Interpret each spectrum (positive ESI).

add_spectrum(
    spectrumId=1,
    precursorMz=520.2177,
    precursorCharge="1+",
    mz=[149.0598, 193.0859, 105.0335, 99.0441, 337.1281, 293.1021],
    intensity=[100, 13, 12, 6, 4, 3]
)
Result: Ion C26H34NO10+, likely [M+NH4]+ of C26H30O10; structure open. Class: Benzene and substituted derivatives. Confidence 0.97. RT 5.0 min.
Peak formulas, by exact mass: 99.0441 = C5H7O2+; 105.0335 = C7H5O+; 149.0598 = C9H9O2+; 193.0859 = C11H13O3+; 337.1281 = C17H21O7+
Ranked candidates for C26H30O10 [M+NH4]+: O=C(CCC(=O)OCCOCCOC(=O)c1ccccc1)OCCOCCOC(=O)c1ccccc1 (in silico) (23%); none of these (77%)

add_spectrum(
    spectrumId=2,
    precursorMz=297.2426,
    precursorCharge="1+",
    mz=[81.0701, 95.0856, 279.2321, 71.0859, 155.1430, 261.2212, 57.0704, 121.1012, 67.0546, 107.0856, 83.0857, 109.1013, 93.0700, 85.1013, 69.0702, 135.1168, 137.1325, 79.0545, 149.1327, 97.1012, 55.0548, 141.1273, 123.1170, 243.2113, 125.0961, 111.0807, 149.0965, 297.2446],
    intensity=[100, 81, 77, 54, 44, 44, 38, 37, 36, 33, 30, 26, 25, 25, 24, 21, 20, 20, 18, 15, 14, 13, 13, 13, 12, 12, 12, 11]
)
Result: The ion is C18H33O3+. Confidence 1.00. RT 5.1 min.
Peak formulas, by exact mass: 55.0548 = C4H7+; 57.0704 = C4H9+; 67.0546 = C5H7+; 69.0702 = C5H9+; 71.0859 = C5H11+; 79.0545 = C6H7+; 81.0701 = C6H9+; 83.0857 = C6H11+; 85.1013 = C6H13+; 93.0700 = C7H9+; 95.0856 = C7H11+; 97.1012 = C7H13+; 107.0856 = C8H11+; 109.1013 = C8H13+; 111.0807 = C7H11O+; 121.1012 = C9H13+; 123.1170 = C9H15+; 125.0961 = C8H13O+; 135.1168 = C10H15+; 137.1325 = C10H17+; 141.1273 = C9H17O+; 149.0965 = C10H13O+; 149.1327 = C11H17+; 155.1430 = C10H19O+; 243.2113 = C18H27+; 261.2212 = C18H29O+; 279.2321 = C18H31O2+; 297.2446 = precursor

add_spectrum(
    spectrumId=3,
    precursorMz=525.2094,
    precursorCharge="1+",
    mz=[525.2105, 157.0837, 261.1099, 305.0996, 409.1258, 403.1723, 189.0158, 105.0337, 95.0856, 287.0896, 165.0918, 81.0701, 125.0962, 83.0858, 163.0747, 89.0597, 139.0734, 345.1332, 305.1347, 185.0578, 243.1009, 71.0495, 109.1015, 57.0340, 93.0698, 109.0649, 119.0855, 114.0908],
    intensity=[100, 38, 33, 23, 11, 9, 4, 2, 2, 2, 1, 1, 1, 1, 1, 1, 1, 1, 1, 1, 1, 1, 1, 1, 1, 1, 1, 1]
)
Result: Ion C27H34NaO9+, likely [M+Na]+ of C27H34O9; structure open. Class: Benzene and substituted derivatives. Confidence 1.00. RT 5.0 min.
Peak formulas, by exact mass: 95.0856 = C7H11+; 105.0337 = C7H5O+; 157.0837 = C6H14NaO3+; 189.0158 = C8H6NaO4+; 261.1099 = C13H18NaO4+; 287.0896 = C14H16NaO5+; 305.0996 = C14H18NaO6+; 403.1723 = C20H28NaO7+; 409.1258 = C21H22NaO7+; 525.2105 = precursor

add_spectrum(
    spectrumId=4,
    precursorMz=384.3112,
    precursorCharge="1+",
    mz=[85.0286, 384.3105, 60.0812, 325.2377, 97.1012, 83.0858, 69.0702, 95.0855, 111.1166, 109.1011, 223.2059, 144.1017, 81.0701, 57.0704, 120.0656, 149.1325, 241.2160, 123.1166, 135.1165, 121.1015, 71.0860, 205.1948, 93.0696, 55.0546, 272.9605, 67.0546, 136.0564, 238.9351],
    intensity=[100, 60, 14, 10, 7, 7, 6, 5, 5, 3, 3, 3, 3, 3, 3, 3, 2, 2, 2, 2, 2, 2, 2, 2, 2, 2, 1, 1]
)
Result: [M+H]+ of CAR 15:1, C22H41NO4 (rule-based lipid annotation). Double-bond position and branching are not determined. RT 5.2 min.
Peak formulas, by exact mass: 60.0812 = C3H10N+; 69.0702 = C5H9+; 83.0858 = C6H11+; 85.0286 = C4H5O2+; 95.0855 = C7H11+; 97.1012 = C7H13+; 111.1166 = C8H15+; 325.2377 = C19H33O4+; 384.3105 = precursor

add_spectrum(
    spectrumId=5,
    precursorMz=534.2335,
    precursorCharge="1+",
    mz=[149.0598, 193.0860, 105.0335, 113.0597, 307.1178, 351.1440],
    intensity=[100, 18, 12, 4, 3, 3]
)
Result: Ion C27H36NO10+, likely [M+NH4]+ of C27H32O10; structure open. Class: Benzene and substituted derivatives. Confidence 0.96. RT 5.2 min.
Peak formulas, by exact mass: 105.0335 = C7H5O+; 149.0598 = C9H9O2+; 193.0860 = C11H13O3+
Ranked candidates for C27H32O10 [M+NH4]+: O=C(CCCC(=O)OCCOCCOC(=O)c1ccccc1)OCCOCCOC(=O)c1ccccc1 (in silico) (20%); none of these (80%)

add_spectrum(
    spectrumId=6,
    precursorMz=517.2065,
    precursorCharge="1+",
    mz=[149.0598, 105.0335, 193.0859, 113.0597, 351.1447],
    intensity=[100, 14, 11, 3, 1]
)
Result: Ion formula probably C27H33O10+. Class: Benzene and substituted derivatives. Confidence 0.90. RT 5.2 min.
Peak formulas, by exact mass: 105.0335 = C7H5O+; 149.0598 = C9H9O2+; 193.0859 = C11H13O3+

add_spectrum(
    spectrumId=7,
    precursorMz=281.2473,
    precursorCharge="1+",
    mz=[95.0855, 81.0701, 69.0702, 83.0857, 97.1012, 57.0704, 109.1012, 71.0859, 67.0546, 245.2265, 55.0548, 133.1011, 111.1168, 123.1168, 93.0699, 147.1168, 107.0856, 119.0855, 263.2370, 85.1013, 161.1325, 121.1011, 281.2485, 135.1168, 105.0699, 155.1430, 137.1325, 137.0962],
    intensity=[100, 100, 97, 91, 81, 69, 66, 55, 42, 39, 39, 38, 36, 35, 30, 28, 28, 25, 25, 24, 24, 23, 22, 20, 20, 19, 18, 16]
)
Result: The ion is C18H33O2+. Class: Fatty Acyls. Confidence 1.00. RT 4.9 min.
Peak formulas, by exact mass: 55.0548 = C4H7+; 57.0704 = C4H9+; 67.0546 = C5H7+; 69.0702 = C5H9+; 71.0859 = C5H11+; 81.0701 = C6H9+; 83.0857 = C6H11+; 85.1013 = C6H13+; 93.0699 = C7H9+; 95.0855 = C7H11+; 97.1012 = C7H13+; 105.0699 = C8H9+; 107.0856 = C8H11+; 109.1012 = C8H13+; 111.1168 = C8H15+; 119.0855 = C9H11+; 121.1011 = C9H13+; 123.1168 = C9H15+; 133.1011 = C10H13+; 135.1168 = C10H15+; 137.0962 = C9H13O+; 137.1325 = C10H17+; 147.1168 = C11H15+; 155.1430 = C10H19O+; 245.2265 = C18H29+; 263.2370 = C18H31O+; 281.2485 = precursor

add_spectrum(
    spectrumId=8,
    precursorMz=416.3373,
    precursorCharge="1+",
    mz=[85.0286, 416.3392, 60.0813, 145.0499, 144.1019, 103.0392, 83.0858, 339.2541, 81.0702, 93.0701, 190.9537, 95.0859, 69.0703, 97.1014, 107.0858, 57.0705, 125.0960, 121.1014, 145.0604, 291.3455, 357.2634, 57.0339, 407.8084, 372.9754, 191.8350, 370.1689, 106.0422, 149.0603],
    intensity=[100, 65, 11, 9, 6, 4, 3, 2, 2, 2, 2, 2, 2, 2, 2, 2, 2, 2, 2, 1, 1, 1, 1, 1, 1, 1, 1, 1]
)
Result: CAR 16:0;O, C23H45NO5, [M+H]+; acylcarnitine by its class-specific fragments. The places of the oxygens and of any double bond are not determined. RT 5.2 min.
Peak formulas, by exact mass: 60.0813 = C3H10N+; 85.0286 = C4H5O2+; 103.0392 = C4H7O3+; 144.1019 = C7H14NO2+; 145.0499 = C6H9O4+; 416.3392 = precursor

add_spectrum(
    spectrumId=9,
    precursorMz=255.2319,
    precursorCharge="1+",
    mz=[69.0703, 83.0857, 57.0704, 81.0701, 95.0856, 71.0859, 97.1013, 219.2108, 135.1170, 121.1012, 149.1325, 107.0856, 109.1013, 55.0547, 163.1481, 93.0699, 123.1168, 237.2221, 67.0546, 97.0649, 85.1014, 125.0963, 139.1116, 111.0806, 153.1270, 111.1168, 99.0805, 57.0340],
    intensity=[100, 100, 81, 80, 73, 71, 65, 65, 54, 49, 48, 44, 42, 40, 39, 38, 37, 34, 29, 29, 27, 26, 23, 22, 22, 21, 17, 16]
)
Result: The ion is C16H31O2+. Class: Fatty Acyls. Confidence 1.00. RT 5.1 min.
Peak formulas, by exact mass: 55.0547 = C4H7+; 57.0340 = C3H5O+; 57.0704 = C4H9+; 67.0546 = C5H7+; 69.0703 = C5H9+; 71.0859 = C5H11+; 81.0701 = C6H9+; 83.0857 = C6H11+; 85.1014 = C6H13+; 93.0699 = C7H9+; 95.0856 = C7H11+; 97.0649 = C6H9O+; 97.1013 = C7H13+; 99.0805 = C6H11O+; 107.0856 = C8H11+; 109.1013 = C8H13+; 111.0806 = C7H11O+; 111.1168 = C8H15+; 121.1012 = C9H13+; 123.1168 = C9H15+; 125.0963 = C8H13O+; 135.1170 = C10H15+; 139.1116 = C9H15O+; 153.1270 = C10H17O+; 219.2108 = C16H27+; 237.2221 = C16H29O+

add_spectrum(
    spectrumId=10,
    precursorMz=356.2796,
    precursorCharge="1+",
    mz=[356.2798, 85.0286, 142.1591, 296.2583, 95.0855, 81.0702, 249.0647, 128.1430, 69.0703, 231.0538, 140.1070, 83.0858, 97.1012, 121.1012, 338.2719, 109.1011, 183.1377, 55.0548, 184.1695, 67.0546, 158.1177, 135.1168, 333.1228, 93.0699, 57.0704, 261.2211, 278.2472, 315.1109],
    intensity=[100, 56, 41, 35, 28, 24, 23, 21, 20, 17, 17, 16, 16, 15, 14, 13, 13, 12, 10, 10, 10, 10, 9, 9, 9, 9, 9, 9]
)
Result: acylcarnitine; CAR 13:1; C20H37NO4; [M+H]+. The chain is known only by its carbons and double bonds. RT 5.0 min.
Peak formulas, by exact mass: 55.0548 = C4H7+; 57.0704 = C4H9+; 67.0546 = C5H7+; 69.0703 = C5H9+; 81.0702 = C6H9+; 83.0858 = C6H11+; 85.0286 = C4H5O2+; 93.0699 = C7H9+; 95.0855 = C7H11+; 97.1012 = C7H13+; 109.1011 = C8H13+; 121.1012 = C9H13+; 128.1430 = C8H18N+; 135.1168 = C10H15+; 140.1070 = C8H14NO+; 142.1591 = C9H20N+; 158.1177 = C8H16NO2+; 183.1377 = C11H19O2+; 184.1695 = C11H22NO+; 261.2211 = C18H29O+; 278.2472 = C18H32NO+; 296.2583 = C18H34NO2+; 356.2798 = precursor

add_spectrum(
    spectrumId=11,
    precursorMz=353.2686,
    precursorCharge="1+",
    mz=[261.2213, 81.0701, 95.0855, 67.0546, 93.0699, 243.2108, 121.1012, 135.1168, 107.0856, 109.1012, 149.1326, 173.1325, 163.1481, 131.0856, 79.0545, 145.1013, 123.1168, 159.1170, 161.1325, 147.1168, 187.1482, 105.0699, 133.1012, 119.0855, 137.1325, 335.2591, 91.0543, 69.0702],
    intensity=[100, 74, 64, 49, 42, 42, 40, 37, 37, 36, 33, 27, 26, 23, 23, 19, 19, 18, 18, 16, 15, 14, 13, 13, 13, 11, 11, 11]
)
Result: [M+H]+ of MG 18:3, C21H36O4. Confidence 0.93. RT 4.9 min.
Peak formulas, by exact mass: 67.0546 = C5H7+; 69.0702 = C5H9+; 79.0545 = C6H7+; 81.0701 = C6H9+; 91.0543 = C7H7+; 93.0699 = C7H9+; 95.0855 = C7H11+; 105.0699 = C8H9+; 107.0856 = C8H11+; 109.1012 = C8H13+; 119.0855 = C9H11+; 121.1012 = C9H13+; 123.1168 = C9H15+; 131.0856 = C10H11+; 133.1012 = C10H13+; 135.1168 = C10H15+; 137.1325 = C10H17+; 145.1013 = C11H13+; 147.1168 = C11H15+; 149.1326 = C11H17+; 159.1170 = C12H15+; 161.1325 = C12H17+; 163.1481 = C12H19+; 173.1325 = C13H17+; 187.1482 = C14H19+; 243.2108 = C18H27+; 261.2213 = C18H29O+; 335.2591 = C21H35O3+

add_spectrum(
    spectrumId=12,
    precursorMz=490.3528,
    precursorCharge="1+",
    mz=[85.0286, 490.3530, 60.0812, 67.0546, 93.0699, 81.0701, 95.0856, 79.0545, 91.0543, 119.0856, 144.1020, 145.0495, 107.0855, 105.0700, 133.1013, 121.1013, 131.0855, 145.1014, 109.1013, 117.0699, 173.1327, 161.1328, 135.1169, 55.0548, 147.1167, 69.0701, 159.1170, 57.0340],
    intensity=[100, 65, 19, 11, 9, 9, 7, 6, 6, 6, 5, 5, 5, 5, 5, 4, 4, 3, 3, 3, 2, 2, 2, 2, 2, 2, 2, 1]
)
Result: The ion is C29H48NO5+. Class: Fatty Acyls. Confidence 1.00. RT 5.1 min.
Peak formulas, by exact mass: 60.0812 = C3H10N+; 67.0546 = C5H7+; 79.0545 = C6H7+; 81.0701 = C6H9+; 85.0286 = C4H5O2+; 91.0543 = C7H7+; 93.0699 = C7H9+; 95.0856 = C7H11+; 105.0700 = C8H9+; 107.0855 = C8H11+; 119.0856 = C9H11+; 121.1013 = C9H13+; 133.1013 = C10H13+; 144.1020 = C7H14NO2+; 145.0495 = C6H9O4+; 490.3530 = precursor

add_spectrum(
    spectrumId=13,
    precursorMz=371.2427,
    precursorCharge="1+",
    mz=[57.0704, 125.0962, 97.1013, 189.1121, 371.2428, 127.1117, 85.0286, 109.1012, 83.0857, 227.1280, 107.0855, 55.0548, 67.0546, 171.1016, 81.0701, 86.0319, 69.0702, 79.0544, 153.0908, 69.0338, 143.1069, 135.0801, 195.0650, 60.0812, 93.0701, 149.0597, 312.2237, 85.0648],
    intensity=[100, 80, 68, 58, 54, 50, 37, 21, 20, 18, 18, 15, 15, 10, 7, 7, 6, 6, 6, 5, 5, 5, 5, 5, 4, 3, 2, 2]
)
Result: Ion formula probably C20H35O6+. Confidence 0.88. RT 5.0 min.
Peak formulas, by exact mass: 55.0548 = C4H7+; 57.0704 = C4H9+; 67.0546 = C5H7+; 69.0338 = C4H5O+; 69.0702 = C5H9+; 79.0544 = C6H7+; 81.0701 = C6H9+; 83.0857 = C6H11+; 85.0286 = C4H5O2+; 97.1013 = C7H13+; 107.0855 = C8H11+; 109.1012 = C8H13+; 125.0962 = C8H13O+; 127.1117 = C8H15O+; 135.0801 = C9H11O+; 143.1069 = C8H15O2+; 153.0908 = C9H13O2+; 171.1016 = C9H15O3+; 189.1121 = C9H17O4+; 195.0650 = C10H11O4+; 227.1280 = C12H19O4+; 371.2428 = precursor

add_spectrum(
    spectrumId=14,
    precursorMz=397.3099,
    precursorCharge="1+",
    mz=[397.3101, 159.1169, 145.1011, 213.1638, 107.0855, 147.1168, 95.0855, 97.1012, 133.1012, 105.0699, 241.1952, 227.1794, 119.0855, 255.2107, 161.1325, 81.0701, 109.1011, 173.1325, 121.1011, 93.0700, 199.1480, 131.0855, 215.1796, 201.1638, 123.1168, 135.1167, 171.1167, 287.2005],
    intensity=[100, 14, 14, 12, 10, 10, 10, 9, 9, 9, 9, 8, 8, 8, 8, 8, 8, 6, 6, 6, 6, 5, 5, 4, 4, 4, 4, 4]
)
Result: The ion is C27H41O2+. Class: Steroids and steroid derivatives. Confidence 1.00. RT 4.9 min.
Peak formulas, by exact mass: 81.0701 = C6H9+; 93.0700 = C7H9+; 95.0855 = C7H11+; 97.1012 = C7H13+; 105.0699 = C8H9+; 107.0855 = C8H11+; 109.1011 = C8H13+; 119.0855 = C9H11+; 121.1011 = C9H13+; 123.1168 = C9H15+; 131.0855 = C10H11+; 133.1012 = C10H13+; 135.1167 = C10H15+; 145.1011 = C11H13+; 147.1168 = C11H15+; 159.1169 = C12H15+; 161.1325 = C12H17+; 171.1167 = C13H15+; 173.1325 = C13H17+; 199.1480 = C15H19+; 201.1638 = C15H21+; 213.1638 = C16H21+; 215.1796 = C16H23+; 227.1794 = C17H23+; 241.1952 = C18H25+; 255.2107 = C19H27+; 287.2005 = C19H27O2+; 397.3101 = precursor

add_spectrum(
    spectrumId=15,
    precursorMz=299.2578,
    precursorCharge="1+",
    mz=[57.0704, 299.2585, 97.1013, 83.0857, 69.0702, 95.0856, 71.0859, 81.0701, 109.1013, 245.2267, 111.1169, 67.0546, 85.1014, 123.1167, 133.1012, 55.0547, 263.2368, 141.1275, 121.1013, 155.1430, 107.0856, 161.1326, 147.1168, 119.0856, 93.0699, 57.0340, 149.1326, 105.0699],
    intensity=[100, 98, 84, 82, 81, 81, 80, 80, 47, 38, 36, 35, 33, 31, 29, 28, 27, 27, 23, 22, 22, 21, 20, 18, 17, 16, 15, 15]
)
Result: The ion is C18H35O3+. Class: Fatty Acyls. Confidence 1.00. RT 4.9 min.
Peak formulas, by exact mass: 55.0547 = C4H7+; 57.0340 = C3H5O+; 57.0704 = C4H9+; 67.0546 = C5H7+; 69.0702 = C5H9+; 71.0859 = C5H11+; 81.0701 = C6H9+; 83.0857 = C6H11+; 85.1014 = C6H13+; 93.0699 = C7H9+; 95.0856 = C7H11+; 97.1013 = C7H13+; 105.0699 = C8H9+; 107.0856 = C8H11+; 109.1013 = C8H13+; 111.1169 = C8H15+; 119.0856 = C9H11+; 121.1013 = C9H13+; 123.1167 = C9H15+; 133.1012 = C10H13+; 141.1275 = C9H17O+; 147.1168 = C11H15+; 149.1326 = C11H17+; 155.1430 = C10H19O+; 161.1326 = C12H17+; 245.2267 = C18H29+; 263.2368 = C18H31O+; 299.2585 = precursor

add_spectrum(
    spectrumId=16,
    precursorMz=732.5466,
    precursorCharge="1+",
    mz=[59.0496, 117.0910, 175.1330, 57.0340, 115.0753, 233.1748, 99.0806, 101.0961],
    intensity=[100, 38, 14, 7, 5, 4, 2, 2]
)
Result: C36H74O13, seen as [M+NH4]+; assigned to PPG (12), CC(O)COC(C)COC(C)COC(C)COC(C)COC(C)COC(C)COC(C)COC(C)COC(C)COC(C)COC(C)CO. Class: Organooxygen compounds. Confidence 0.95. RT 5.0 min.
Peak formulas, by exact mass: 57.0340 = C3H5O+; 59.0496 = C3H7O+; 115.0753 = C6H11O2+; 117.0910 = C6H13O2+; 175.1330 = C9H19O3+
Ranked candidates for C36H74O13 [M+NH4]+: PPG (12), CC(O)COC(C)COC(C)COC(C)COC(C)COC(C)COC(C)COC(C)COC(C)COC(C)COC(C)COC(C)CO (95%); none of these (5%)

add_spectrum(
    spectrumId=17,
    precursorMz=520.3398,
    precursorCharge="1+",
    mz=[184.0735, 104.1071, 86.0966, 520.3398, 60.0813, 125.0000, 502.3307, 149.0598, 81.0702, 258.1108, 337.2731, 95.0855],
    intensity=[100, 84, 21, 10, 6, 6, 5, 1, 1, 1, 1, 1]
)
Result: Level 3: LPC 18:2 | C26H50NO7P | [M+H]+. RT 5.2 min.
Peak formulas, by exact mass: 60.0813 = C3H10N+; 86.0966 = C5H12N+; 104.1071 = C5H14NO+; 125.0000 = C2H6O4P+; 184.0735 = C5H15NO4P+; 502.3307 = C26H49NO6P+; 520.3398 = precursor

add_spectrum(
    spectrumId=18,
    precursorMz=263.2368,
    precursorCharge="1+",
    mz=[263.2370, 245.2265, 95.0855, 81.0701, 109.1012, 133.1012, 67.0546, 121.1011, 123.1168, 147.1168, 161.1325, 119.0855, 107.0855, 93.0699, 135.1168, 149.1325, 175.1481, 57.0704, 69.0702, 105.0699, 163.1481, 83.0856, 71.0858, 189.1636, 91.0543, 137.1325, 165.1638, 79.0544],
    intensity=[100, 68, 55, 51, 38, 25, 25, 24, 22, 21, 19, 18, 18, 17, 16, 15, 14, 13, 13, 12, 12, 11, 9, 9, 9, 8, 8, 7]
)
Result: The ion is C18H31O+. Class: Fatty Acyls. Confidence 1.00. RT 4.9 min.
Peak formulas, by exact mass: 57.0704 = C4H9+; 67.0546 = C5H7+; 69.0702 = C5H9+; 71.0858 = C5H11+; 79.0544 = C6H7+; 81.0701 = C6H9+; 83.0856 = C6H11+; 91.0543 = C7H7+; 93.0699 = C7H9+; 95.0855 = C7H11+; 105.0699 = C8H9+; 107.0855 = C8H11+; 109.1012 = C8H13+; 119.0855 = C9H11+; 121.1011 = C9H13+; 123.1168 = C9H15+; 133.1012 = C10H13+; 135.1168 = C10H15+; 137.1325 = C10H17+; 147.1168 = C11H15+; 149.1325 = C11H17+; 161.1325 = C12H17+; 163.1481 = C12H19+; 165.1638 = C12H21+; 175.1481 = C13H19+; 189.1636 = C14H21+; 245.2265 = C18H29+; 263.2370 = precursor

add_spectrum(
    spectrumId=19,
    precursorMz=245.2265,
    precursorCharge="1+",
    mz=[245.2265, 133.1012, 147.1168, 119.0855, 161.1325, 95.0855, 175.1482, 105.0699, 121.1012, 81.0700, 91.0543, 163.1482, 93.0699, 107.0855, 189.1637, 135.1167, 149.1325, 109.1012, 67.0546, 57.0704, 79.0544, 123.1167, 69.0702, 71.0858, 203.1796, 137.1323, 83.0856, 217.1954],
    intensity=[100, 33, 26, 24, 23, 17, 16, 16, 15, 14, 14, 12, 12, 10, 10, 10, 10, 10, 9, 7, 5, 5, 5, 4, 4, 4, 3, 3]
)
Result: The ion is C18H29+. Confidence 1.00. RT 5.0 min.
Peak formulas, by exact mass: 57.0704 = C4H9+; 67.0546 = C5H7+; 69.0702 = C5H9+; 71.0858 = C5H11+; 79.0544 = C6H7+; 81.0700 = C6H9+; 83.0856 = C6H11+; 91.0543 = C7H7+; 93.0699 = C7H9+; 95.0855 = C7H11+; 105.0699 = C8H9+; 107.0855 = C8H11+; 109.1012 = C8H13+; 119.0855 = C9H11+; 121.1012 = C9H13+; 123.1167 = C9H15+; 133.1012 = C10H13+; 135.1167 = C10H15+; 137.1323 = C10H17+; 147.1168 = C11H15+; 149.1325 = C11H17+; 161.1325 = C12H17+; 163.1482 = C12H19+; 175.1482 = C13H19+; 189.1637 = C14H21+; 203.1796 = C15H23+; 217.1954 = C16H25+; 245.2265 = precursor

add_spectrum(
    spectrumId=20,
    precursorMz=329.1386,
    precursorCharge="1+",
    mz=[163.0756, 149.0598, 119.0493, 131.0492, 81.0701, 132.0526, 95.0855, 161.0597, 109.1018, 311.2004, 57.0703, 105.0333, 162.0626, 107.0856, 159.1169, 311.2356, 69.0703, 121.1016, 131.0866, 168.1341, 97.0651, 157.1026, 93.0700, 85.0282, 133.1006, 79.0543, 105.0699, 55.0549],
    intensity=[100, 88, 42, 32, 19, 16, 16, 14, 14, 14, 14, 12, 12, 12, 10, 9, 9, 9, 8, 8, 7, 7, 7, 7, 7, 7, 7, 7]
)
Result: Ion C19H21O5+, likely [M+H]+ of C19H20O5; structure open. Confidence 0.94. RT 5.1 min.
Peak formulas, by exact mass: 55.0549 = C4H7+; 57.0703 = C4H9+; 69.0703 = C5H9+; 79.0543 = C6H7+; 81.0701 = C6H9+; 85.0282 = C4H5O2+; 93.0700 = C7H9+; 95.0855 = C7H11+; 97.0651 = C6H9O+; 105.0333 = C7H5O+; 105.0699 = C8H9+; 107.0856 = C8H11+; 109.1018 = C8H13+; 119.0493 = C8H7O+; 121.1016 = C9H13+; 131.0492 = C9H7O+; 131.0866 = C10H11+; 133.1006 = C10H13+; 149.0598 = C9H9O2+; 159.1169 = C12H15+; 161.0597 = C10H9O2+; 163.0756 = C10H11O2+

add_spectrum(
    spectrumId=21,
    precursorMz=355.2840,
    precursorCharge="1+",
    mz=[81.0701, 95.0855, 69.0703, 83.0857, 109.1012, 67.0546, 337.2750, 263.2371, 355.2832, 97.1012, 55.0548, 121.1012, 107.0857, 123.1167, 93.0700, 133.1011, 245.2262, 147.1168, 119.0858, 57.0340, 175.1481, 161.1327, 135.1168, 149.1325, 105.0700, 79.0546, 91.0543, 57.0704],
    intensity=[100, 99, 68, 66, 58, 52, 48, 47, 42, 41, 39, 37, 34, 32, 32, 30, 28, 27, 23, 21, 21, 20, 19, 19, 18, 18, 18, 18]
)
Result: Ion C21H39O4+, likely [M+H]+ of C21H38O4; structure open. Class: Fatty Acyls. Confidence 0.95. RT 5.1 min.
Peak formulas, by exact mass: 55.0548 = C4H7+; 57.0340 = C3H5O+; 57.0704 = C4H9+; 67.0546 = C5H7+; 69.0703 = C5H9+; 79.0546 = C6H7+; 81.0701 = C6H9+; 83.0857 = C6H11+; 91.0543 = C7H7+; 93.0700 = C7H9+; 95.0855 = C7H11+; 97.1012 = C7H13+; 105.0700 = C8H9+; 107.0857 = C8H11+; 109.1012 = C8H13+; 119.0858 = C9H11+; 121.1012 = C9H13+; 123.1167 = C9H15+; 133.1011 = C10H13+; 135.1168 = C10H15+; 147.1168 = C11H15+; 149.1325 = C11H17+; 161.1327 = C12H17+; 175.1481 = C13H19+; 245.2262 = C18H29+; 263.2371 = C18H31O+; 337.2750 = C21H37O3+; 355.2832 = precursor

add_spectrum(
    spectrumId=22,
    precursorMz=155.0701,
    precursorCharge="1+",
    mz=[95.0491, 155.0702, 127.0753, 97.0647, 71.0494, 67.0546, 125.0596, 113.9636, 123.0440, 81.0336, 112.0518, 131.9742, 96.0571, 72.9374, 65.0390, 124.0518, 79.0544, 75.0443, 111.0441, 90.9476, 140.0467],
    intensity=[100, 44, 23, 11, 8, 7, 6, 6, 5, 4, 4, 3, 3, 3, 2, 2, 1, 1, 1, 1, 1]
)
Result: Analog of 3,4-Dimethoxy-5-hydroxybenzaldehyde (COc1cc(C=O)cc(O)c1OC); mass difference -27.9949, -CO. That gives C8H10O3 ([M+H]+). The formula is firmer than the structure. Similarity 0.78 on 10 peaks. RT 5.0 min.
Peak formulas, by exact mass: 65.0390 = C5H5+; 67.0546 = C5H7+; 95.0491 = C6H7O+; 123.0440 = C7H7O2+; 127.0753 = C7H11O2+; 155.0702 = precursor

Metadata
Sample origin: Homo sapiens
MS platform: Q Exactive
Preparation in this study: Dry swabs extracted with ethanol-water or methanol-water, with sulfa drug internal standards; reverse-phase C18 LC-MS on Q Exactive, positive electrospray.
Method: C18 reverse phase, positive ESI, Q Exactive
Time: day 9
Clinical group: Staphylococcus aureus device infection
Treatment: bacteriophage therapy with antibiotics
Material: feces swab
Extract: ethanol-water (9:1)
Study: Bacteriophage
MassIVE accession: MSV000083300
